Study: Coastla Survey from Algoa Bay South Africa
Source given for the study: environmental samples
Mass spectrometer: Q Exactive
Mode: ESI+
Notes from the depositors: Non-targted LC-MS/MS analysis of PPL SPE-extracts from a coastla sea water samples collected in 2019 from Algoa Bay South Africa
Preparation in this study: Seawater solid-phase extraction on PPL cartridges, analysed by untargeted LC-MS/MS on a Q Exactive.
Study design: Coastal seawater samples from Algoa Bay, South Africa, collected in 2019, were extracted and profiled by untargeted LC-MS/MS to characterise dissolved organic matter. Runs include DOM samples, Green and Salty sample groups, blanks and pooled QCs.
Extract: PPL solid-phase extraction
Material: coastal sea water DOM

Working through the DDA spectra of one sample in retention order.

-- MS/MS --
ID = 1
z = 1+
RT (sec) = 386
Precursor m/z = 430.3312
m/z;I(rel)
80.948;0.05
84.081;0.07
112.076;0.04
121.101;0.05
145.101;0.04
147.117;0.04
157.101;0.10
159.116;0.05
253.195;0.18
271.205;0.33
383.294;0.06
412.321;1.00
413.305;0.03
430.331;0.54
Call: The ion is C27H44NO3+. Class: Steroids and steroid derivatives.

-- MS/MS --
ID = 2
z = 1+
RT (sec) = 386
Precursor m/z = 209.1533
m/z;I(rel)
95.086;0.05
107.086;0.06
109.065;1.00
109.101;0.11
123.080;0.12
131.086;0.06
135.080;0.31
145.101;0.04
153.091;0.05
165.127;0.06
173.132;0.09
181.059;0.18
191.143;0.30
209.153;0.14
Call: Main product ions: 191.143 C13H19O+, 135.080 C9H11O+, 109.065 C7H9O+. The ion is C13H21O2+.

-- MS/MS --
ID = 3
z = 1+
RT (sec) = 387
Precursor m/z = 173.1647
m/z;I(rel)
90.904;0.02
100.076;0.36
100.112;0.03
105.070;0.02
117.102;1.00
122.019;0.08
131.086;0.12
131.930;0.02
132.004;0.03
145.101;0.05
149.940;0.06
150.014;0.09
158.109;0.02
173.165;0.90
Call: Ion C9H21N2O+, likely [M+H]+ of C9H20N2O; structure open.

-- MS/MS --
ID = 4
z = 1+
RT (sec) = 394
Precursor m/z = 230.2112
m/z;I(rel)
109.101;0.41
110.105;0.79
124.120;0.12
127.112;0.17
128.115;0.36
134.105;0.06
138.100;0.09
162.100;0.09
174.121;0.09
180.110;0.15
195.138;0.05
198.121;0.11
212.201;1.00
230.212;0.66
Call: The ion is C13H28NO2+.

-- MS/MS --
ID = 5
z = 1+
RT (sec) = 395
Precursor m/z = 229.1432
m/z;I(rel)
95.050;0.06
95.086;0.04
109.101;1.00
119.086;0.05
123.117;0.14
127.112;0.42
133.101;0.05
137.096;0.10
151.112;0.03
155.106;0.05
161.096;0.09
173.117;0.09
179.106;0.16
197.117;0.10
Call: Ion C12H21O4+, likely [M+H]+ of C12H20O4; structure open. Class: Keto acids and derivatives.

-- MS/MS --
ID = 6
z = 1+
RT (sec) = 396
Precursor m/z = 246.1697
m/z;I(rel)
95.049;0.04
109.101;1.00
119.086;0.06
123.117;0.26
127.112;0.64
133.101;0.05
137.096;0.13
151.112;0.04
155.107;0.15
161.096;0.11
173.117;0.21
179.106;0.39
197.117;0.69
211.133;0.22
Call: The ion is C12H24NO4+.

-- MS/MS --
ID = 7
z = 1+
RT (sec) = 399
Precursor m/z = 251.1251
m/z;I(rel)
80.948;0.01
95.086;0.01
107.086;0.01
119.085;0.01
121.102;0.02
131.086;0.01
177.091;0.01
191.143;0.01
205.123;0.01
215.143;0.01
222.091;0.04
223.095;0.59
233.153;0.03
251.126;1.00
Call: Ion C12H20NaO4+, likely [M+Na]+ of C12H20O4; structure open.

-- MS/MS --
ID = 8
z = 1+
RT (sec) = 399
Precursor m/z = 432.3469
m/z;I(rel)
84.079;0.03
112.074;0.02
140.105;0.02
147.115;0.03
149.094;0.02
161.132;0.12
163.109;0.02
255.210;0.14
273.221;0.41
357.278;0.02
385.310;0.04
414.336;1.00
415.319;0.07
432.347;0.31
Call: Assigned ions: 414.336 C27H44NO2+, 273.221 C19H29O+. Ion C27H46NO3+, likely [M+H]+ of C27H45NO3; structure open.
Ranked candidates for C27H45NO3 [M+H]+: CC1CNC2(OC3CC4C5CCC6CC(O)CCC6(C)C5CCC4(C)C3C2C)C(O)C1, p=0.10; none of these, p=0.90

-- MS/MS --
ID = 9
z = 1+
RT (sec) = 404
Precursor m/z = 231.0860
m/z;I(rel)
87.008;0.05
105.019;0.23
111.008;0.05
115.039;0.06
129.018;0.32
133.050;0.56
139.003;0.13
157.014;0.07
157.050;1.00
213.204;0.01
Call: Peaks explained: 157.050 C7H9O4+, 133.050 C5H9O4+. Ion C10H15O6+, likely [M+H]+ of C10H14O6; structure open.
Ranked candidates: 5-ethoxy-3-ethoxycarbonyl-3-hydroxy-5-oxopentanoic acid, CCOC(=O)CC(O)(CC(=O)O)C(=O)OCC as [M+H-H2O]+, p=0.07; CCOC(=O)CC(=O)CC(=O)C(=O)OCC as [M+H]+ (in silico), p=0.06; CCOC(=O)CC(O)(CC(=O)OCC)C(=O)O as [M+H-H2O]+, p=0.05; none of these, p=0.82

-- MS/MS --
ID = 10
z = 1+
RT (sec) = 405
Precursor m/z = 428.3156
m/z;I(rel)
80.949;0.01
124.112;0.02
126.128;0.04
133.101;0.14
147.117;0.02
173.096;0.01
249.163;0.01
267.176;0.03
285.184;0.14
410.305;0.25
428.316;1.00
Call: Ion C27H42NO3+, likely [M+H]+ of C27H41NO3; structure open. Class: Steroids and steroid derivatives.
Ranked candidates for C27H41NO3 [M+H]+: CC1CCC2(NC1)OC1CC3C4C(=O)C=C5CC(O)CCC5(C)C4CCC3(C)C1C2C, p=0.23; CC1CCC2(NC1)OC1CC3C4CCC5=CC(=O)CCC5(C)C4CC(O)C3(C)C1C2C, p=0.05; none of these, p=0.72

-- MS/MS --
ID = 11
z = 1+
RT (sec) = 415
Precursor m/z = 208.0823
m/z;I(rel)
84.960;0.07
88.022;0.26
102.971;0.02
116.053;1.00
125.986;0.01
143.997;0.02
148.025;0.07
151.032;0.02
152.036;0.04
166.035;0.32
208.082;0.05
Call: Assigned ions: 166.035 C5H12NOS2+, 148.025 C5H10NS2+, 116.053 C5H10NS+, 88.022 C3H6NS+. Ion C8H18NOS2+, likely [M+H]+ of C8H17NOS2; structure open.
Ranked candidates for C8H17NOS2 [M+H]+: CCC[S+]([O-])C(=S)N(CC)CC (in silico), p=0.14; 3-hydroxypropyl N,N-diethylcarbamodithioate, CCN(CC)C(=S)SCCCO, p=0.03; 2-hydroxypropyl N,N-diethylcarbamodithioate, CCN(CC)C(=S)SCC(C)O, p=0.03; none of these, p=0.80

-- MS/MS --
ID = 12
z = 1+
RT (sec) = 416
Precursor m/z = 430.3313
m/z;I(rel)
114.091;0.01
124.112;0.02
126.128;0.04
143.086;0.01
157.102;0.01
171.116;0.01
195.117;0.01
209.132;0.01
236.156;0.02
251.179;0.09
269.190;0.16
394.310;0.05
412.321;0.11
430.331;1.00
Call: Peaks explained: 412.321 C27H42NO2+, 394.310 C27H40NO+, 269.190 C19H25O+, 195.117 C15H15+, 126.128 C8H16N+, 124.112 C8H14N+. The ion is C27H44NO3+. Class: Steroids and steroid derivatives.

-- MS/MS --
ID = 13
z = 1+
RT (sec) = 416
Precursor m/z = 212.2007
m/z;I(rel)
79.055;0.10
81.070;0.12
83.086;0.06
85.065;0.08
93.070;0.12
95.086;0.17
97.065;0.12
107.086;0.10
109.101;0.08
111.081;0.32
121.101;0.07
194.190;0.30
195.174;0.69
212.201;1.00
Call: The ion is C13H26NO+.

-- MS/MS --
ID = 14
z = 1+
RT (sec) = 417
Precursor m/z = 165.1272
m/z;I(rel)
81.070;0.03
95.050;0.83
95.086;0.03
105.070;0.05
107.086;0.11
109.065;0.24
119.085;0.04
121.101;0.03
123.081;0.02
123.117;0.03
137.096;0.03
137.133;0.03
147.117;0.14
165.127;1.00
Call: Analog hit: Cashmeran | CC1C(C)(C)C2=C(C(=O)CCC2)C1(C)C | [M+H]+ | delta -42.0470 | -C3H6. So [M+H]+ of C11H16O. Treat the relationship as a lead only.

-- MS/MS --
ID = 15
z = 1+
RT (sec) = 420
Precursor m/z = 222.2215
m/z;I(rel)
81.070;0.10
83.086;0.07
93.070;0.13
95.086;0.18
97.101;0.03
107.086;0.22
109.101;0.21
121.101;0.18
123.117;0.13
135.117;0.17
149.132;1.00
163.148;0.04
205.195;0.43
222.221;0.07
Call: The ion is C15H28N+.

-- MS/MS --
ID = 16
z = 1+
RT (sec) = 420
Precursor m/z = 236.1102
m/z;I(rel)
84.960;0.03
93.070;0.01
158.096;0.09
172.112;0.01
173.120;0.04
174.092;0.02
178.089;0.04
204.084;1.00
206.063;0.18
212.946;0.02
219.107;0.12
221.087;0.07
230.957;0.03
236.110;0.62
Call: Fragments: 206.063 C11H12NOS+, 204.084 C12H14NS+. Ion C13H18NOS+, likely [M+H]+ of C13H17NOS; structure open.
Ranked candidates for C13H17NOS [M+H]+: CC1=CC(C)(C)Nc2ccc(S(C)=O)cc21 (in silico), p=0.11; none of these, p=0.89

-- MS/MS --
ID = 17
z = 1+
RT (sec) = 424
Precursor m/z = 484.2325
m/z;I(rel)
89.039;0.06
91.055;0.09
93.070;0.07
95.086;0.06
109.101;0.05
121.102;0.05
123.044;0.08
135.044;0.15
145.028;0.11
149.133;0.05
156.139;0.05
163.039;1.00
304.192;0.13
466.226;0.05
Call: Assigned ions: 304.192 C18H26NO3+, 163.039 C9H7O3+, 135.044 C8H7O2+. Ion C27H34NO7+, likely [M+H]+ of C27H33NO7; structure open.
Ranked candidates for C27H33NO7 [M+H]+: C=CC(O)C#CC#CCC1OC1CCCCCC(O)C(O)CNC(=O)C=Cc1ccc(O)c(O)c1, p=0.18; O=C(C=Cc1ccc(O)c(O)c1)NCC(O)CCCCCCC1OC1CC#CC#CC(O)C1CO1 (in silico), p=0.03; none of these, p=0.79

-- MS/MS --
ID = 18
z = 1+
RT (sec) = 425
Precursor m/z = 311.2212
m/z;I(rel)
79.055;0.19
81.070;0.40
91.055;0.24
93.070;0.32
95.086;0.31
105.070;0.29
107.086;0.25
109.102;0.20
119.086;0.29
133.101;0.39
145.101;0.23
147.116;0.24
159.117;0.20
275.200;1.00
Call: The ion is C18H31O4+.

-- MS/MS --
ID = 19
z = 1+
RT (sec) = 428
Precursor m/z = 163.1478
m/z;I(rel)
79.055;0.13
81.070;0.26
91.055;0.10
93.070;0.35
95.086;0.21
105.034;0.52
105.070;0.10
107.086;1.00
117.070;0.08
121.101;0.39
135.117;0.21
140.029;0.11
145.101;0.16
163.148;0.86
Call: The ion is C12H19+.

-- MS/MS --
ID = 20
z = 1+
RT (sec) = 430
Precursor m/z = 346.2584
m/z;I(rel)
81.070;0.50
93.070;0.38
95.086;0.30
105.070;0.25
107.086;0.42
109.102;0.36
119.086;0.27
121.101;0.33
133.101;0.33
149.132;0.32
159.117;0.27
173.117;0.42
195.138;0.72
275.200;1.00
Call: Ion C18H36NO5+, likely [M+NH4]+ of C18H32O5; structure open. Class: Fatty Acyls.

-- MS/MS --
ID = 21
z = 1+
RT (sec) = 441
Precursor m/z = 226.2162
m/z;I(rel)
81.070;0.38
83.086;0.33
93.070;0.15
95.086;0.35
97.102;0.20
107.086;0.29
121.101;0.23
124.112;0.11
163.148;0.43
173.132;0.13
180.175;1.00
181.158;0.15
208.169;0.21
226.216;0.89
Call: The ion is C14H28NO+.

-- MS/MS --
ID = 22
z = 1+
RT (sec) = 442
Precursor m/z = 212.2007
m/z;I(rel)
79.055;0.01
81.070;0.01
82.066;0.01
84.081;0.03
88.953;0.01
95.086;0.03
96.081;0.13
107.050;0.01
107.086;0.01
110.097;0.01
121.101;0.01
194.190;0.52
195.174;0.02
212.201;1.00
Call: Ion C13H26NO+, likely [M+H]+ of C13H25NO; structure open.
Ranked candidates for C13H25NO [M+H]+: 1-piperidin-2-yloctan-1-one, CCCCCCCC(=O)C1CCCCN1, p=0.26; 1-pyrrolidin-2-ylnonan-1-one, CCCCCCCCC(=O)C1CCCN1, p=0.11; 1-(2-methylpyrrolidin-2-yl)octan-1-one, CCCCCCCC(=O)C1(C)CCCN1, p=0.03; none of these, p=0.60

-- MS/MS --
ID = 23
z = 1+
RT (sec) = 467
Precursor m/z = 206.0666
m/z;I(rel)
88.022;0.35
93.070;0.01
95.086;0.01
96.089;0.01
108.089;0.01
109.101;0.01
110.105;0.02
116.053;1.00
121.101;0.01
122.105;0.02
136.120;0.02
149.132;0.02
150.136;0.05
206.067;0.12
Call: Ion C8H16NOS2+, likely [M+H]+ of C8H15NOS2; structure open.
Ranked candidates for C8H15NOS2 [M+H]+: oxiran-2-ylmethyl N,N-diethylcarbamodithioate, CCN(CC)C(=S)SCC1CO1, p=0.17; 2-oxopropyl N,N-diethylcarbamodithioate, CCN(CC)C(=S)SCC(C)=O, p=0.09; none of these, p=0.74

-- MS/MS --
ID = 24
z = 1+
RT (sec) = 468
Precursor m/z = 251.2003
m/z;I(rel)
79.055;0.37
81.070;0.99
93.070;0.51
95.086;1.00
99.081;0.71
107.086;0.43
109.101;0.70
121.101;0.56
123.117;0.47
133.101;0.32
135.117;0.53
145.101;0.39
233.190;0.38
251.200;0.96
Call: The ion is C16H27O2+.

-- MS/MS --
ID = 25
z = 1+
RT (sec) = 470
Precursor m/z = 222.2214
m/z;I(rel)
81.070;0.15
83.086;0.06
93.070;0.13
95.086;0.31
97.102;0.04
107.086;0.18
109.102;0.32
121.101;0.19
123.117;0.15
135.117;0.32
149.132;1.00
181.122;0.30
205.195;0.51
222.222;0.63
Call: Fragment formulas: 205.195 C15H25+, 149.132 C11H17+, 135.117 C10H15+, 109.102 C8H13+. The ion is C15H28N+.

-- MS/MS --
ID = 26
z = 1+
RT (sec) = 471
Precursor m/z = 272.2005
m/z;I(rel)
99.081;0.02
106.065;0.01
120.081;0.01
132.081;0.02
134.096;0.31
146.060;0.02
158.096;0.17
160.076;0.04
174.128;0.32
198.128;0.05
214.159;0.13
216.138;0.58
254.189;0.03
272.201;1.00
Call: Main product ions: 216.138 C14H18NO+, 174.128 C12H16N+. Ion C18H26NO+, likely [M+H]+ of C18H25NO; structure open.

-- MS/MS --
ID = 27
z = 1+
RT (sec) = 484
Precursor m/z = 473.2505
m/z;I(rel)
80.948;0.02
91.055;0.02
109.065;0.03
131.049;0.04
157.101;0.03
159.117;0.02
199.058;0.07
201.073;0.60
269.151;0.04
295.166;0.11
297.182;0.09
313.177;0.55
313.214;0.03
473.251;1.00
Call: Ion C25H38NaO7+, likely [M+Na]+ of C25H38O7; structure open.

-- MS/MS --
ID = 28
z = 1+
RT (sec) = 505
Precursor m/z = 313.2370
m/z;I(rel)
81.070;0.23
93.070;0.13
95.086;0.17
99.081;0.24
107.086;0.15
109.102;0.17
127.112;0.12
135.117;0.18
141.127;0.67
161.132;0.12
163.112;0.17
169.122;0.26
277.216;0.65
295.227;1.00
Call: Fragments: 295.227 C18H31O3+, 277.216 C18H29O2+, 169.122 C10H17O2+, 99.081 C6H11O+. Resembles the [M+H]+ spectrum of FA 18:2;O (m/z 297.2424); the precursor differs by +O. Likely C18H32O4, observed as [M+H]+. The link is tentative.

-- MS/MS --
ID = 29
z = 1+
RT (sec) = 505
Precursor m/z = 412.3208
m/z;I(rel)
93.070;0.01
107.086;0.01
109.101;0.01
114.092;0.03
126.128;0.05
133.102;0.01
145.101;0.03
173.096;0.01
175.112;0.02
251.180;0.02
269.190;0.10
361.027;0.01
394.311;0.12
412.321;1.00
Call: The ion is C27H42NO2+. Class: Steroids and steroid derivatives.

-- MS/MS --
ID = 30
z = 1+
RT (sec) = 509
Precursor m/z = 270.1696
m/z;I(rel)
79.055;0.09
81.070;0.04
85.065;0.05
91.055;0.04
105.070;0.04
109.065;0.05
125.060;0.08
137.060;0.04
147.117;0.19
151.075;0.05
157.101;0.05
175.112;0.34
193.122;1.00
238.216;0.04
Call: Assigned ions: 193.122 C12H17O2+, 175.112 C12H15O+, 147.117 C11H15+, 79.055 C6H7+. The ion is C14H24NO4+.
